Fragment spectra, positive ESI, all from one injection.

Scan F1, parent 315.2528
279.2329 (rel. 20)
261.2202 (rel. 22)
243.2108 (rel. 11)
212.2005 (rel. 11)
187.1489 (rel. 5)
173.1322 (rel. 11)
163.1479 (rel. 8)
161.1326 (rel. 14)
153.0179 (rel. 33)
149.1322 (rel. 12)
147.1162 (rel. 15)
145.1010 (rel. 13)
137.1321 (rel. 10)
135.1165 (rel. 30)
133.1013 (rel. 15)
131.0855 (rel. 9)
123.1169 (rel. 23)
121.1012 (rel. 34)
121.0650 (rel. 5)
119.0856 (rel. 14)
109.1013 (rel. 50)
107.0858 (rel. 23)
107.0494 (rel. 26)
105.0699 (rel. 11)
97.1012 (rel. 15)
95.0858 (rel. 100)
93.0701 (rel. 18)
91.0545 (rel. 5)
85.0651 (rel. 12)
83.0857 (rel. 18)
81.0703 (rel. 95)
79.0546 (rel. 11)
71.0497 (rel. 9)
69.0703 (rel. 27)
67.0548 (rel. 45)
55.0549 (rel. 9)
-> C18H34O4, [M+H]+: FA 18:1;O2 or an isomer (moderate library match). Compound class: fatty acid. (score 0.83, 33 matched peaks). tR 209 s.
Annotated peaks: 55.0549: C4H7+ | 67.0548: C5H7+ | 69.0703: C5H9+ | 71.0497: C4H7O+ | 79.0546: C6H7+ | 81.0703: C6H9+ | 83.0857: C6H11+ | 85.0651: C5H9O+ | 91.0545: C7H7+ | 93.0701: C7H9+ | 95.0858: C7H11+ | 97.1012: C7H13+ | 105.0699: C8H9+ | 107.0858: C8H11+ | 109.1013: C8H13+ | 119.0856: C9H11+ | 131.0855: C10H11+ | 137.1321: C10H17+ | 145.1010: C11H13+ | 147.1162: C11H15+ | 149.1322: C11H17+ | 173.1322: C13H17+ | 279.2329: C18H31O2+ (loss of 2 H2O)

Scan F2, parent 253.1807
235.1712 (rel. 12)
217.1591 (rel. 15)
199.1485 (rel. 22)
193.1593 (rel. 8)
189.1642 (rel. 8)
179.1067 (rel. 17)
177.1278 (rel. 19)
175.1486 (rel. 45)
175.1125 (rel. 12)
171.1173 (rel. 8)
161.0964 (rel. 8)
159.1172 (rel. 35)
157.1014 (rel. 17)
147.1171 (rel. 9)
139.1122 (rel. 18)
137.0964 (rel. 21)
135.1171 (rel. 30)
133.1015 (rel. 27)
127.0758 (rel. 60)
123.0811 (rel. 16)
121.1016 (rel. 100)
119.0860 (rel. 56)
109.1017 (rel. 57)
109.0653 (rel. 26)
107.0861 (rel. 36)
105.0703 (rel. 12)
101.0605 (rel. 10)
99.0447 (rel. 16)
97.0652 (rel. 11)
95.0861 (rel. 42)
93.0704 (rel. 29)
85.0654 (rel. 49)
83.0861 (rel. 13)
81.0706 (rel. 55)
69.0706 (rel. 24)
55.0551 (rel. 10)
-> Neutral formula C15H24O3 ([M+H]+); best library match 7-methylidene-10-oxo-4-propan-2-ylundec-5-enoic acid, SMILES C=C(C=CC(CCC(=O)O)C(C)C)CCC(C)=O. (Lipids and lipid-like molecules / Fatty Acyls). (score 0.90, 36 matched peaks). tR 258 s.
Annotated peaks: 55.0551: C4H7+ | 69.0706: C5H9+ | 81.0706: C6H9+ | 83.0861: C6H11+ | 85.0654: C5H9O+ | 93.0704: C7H9+ | 95.0861: C7H11+ | 97.0652: C6H9O+ | 99.0447: C5H7O2+ | 101.0605: C5H9O2+ | 105.0703: C8H9+ | 107.0861: C8H11+ | 109.0653: C7H9O+ | 109.1017: C8H13+ | 119.0860: C9H11+ | 123.0811: C8H11O+ | 127.0758: C7H11O2+ | 137.0964: C9H13O+ | 139.1122: C9H15O+ | 147.1171: C11H15+ | 157.1014: C12H13+ (loss of C3H12O3) | 159.1172: C12H15+ (loss of C3H10O3) | 175.1125: C12H15O+ (loss of C3H10O2) | 175.1486: C13H19+ (loss of C2H6O3) | 177.1278: C12H17O+ (loss of C3H8O2) | 179.1067: C11H15O2+ (loss of C4H10O) | 189.1642: C14H21+ (loss of CH2O2 + H2O) | 193.1593: C13H21O+ (loss of C2H4O2) | 199.1485: C15H19+ (loss of 3 H2O) | 217.1591: C15H21O+ (loss of 2 H2O)

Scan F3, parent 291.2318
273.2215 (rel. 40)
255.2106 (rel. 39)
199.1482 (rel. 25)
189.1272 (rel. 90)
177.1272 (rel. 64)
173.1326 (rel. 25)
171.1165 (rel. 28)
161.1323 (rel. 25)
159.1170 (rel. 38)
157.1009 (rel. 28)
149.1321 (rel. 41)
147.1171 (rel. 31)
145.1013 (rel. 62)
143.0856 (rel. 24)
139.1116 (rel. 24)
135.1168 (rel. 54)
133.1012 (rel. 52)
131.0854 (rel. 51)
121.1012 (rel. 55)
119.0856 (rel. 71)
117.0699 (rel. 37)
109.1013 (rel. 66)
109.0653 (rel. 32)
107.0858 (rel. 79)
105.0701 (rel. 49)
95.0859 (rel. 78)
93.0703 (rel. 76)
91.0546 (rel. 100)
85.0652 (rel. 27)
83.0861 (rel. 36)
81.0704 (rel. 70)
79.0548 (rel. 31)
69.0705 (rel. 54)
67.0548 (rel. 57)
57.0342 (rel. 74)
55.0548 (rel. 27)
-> Level 3: C19H30O2 | [M+H]+ | Androsterone or isomer | C12(C)CCC(O)CC1CCC1C3CCC(=O)C3(C)CCC12 Alternative with the same formula: Dihydrotestosterone (CC12CCC3C(CCC4CC(=O)CCC43C)C1CCC2O). (Lipids and lipid-like molecules / Steroids and steroid derivatives). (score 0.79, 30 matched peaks). tR 317 s.
Annotated peaks: 55.0548: C4H7+ | 67.0548: C5H7+ | 69.0705: C5H9+ | 79.0548: C6H7+ | 81.0704: C6H9+ | 83.0861: C6H11+ | 91.0546: C7H7+ | 93.0703: C7H9+ | 95.0859: C7H11+ | 105.0701: C8H9+ | 107.0858: C8H11+ | 109.1013: C8H13+ | 117.0699: C9H9+ | 119.0856: C9H11+ | 131.0854: C10H11+ | 143.0856: C11H11+ | 145.1013: C11H13+ | 147.1171: C11H15+ | 149.1321: C11H17+ | 157.1009: C12H13+ | 159.1170: C12H15+ | 161.1323: C12H17+ | 173.1326: C13H17+ | 255.2106: C19H27+ (loss of 2 H2O)

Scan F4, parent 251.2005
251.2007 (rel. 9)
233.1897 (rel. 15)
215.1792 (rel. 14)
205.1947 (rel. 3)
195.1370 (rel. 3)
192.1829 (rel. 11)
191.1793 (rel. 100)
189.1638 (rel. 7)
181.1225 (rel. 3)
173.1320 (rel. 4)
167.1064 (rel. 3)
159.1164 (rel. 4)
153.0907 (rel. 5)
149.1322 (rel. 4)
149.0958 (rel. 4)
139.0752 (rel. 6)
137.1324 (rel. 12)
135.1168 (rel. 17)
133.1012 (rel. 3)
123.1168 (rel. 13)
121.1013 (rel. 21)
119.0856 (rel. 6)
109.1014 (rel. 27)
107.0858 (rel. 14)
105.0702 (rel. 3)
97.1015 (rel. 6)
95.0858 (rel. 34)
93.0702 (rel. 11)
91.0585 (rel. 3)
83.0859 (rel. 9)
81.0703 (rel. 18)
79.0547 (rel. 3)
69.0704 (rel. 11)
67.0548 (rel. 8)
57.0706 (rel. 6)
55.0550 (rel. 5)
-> C16H26O2, seen as [M+H]+. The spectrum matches Sclareolide, CC1(C)CCCC2(C)C1CCC1(C)OC(=O)CC12 (MSI level 2). Compound class: Naphthofurans. tR 357 s.
Annotated peaks: 55.0550: C4H7+ | 57.0706: C4H9+ | 67.0548: C5H7+ | 69.0704: C5H9+ | 79.0547: C6H7+ | 81.0703: C6H9+ | 83.0859: C6H11+ | 93.0702: C7H9+ | 95.0858: C7H11+ | 97.1015: C7H13+ | 105.0702: C8H9+ | 107.0858: C8H11+ | 109.1014: C8H13+ | 119.0856: C9H11+ | 137.1324: C10H17+ | 139.0752: C8H11O2+ | 149.0958: C10H13O+ | 149.1322: C11H17+ | 153.0907: C9H13O2+ (loss of C7H14) | 167.1064: C10H15O2+ (loss of C6H12) | 173.1320: C13H17+ (loss of C3H10O2) | 181.1225: C11H17O2+ (loss of C5H10) | 189.1638: C14H21+ (loss of C2H6O2) | 191.1793: C14H23+ (loss of C2H4O2) | 215.1792: C16H23+ (loss of 2 H2O) | 233.1897: C16H25O+ (loss of H2O) | 251.2007: C16H27O2+ (precursor)

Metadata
Organism: Euphorbiaceae
MS platform: Q-Exactive Plus
Study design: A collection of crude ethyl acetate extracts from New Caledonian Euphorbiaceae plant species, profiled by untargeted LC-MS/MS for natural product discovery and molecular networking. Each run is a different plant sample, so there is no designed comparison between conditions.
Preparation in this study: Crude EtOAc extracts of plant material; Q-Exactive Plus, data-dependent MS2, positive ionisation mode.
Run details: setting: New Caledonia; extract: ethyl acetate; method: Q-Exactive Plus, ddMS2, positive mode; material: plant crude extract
Data set: New Caledonian Euphorbiaceae part1
MassIVE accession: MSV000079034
